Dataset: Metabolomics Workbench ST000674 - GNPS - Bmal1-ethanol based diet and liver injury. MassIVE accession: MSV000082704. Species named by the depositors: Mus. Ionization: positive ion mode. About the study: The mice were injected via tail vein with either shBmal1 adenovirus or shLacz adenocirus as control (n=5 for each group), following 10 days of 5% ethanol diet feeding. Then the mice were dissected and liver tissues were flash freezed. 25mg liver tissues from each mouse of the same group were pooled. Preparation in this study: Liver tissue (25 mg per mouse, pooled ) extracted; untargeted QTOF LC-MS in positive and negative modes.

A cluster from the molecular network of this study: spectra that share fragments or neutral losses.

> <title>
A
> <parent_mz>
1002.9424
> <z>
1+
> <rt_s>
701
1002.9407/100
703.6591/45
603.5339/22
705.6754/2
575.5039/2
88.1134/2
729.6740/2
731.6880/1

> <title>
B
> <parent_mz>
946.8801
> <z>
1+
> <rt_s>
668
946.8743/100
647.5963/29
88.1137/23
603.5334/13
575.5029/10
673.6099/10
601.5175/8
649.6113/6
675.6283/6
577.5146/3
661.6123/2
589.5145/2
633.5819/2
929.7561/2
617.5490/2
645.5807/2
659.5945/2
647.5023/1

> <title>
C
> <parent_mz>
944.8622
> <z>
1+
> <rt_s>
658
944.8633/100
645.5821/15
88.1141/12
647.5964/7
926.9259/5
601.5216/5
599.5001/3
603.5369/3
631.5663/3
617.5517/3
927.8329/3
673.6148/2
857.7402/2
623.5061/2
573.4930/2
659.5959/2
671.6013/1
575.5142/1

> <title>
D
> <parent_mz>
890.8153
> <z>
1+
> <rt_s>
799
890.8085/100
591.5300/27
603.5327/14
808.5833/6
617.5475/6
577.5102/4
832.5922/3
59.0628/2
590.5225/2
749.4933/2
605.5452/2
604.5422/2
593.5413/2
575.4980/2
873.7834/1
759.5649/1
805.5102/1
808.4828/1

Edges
B to A: +56.0623, +C4H8
D to A: +112.1271, +C8H16
C to B: +2.0179, +H2

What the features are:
A: Lipid: TG 61:2 (C64H120O6, [M+NH4]+).
B: The ion is C60H116NO6+. Likely class: Glycerolipids.
D: Level 3: TG 53:2 | C56H104O6 | [M+NH4]+.
C: Fragment formulas: 647.5964 C42H79O4+, 645.5821 C42H77O4+, 631.5663 C41H75O4+, 617.5517 C40H73O4+, 603.5369 C39H71O4+, 601.5216 C39H69O4+. The ion is C60H114NO6+. Confidence 0.98.
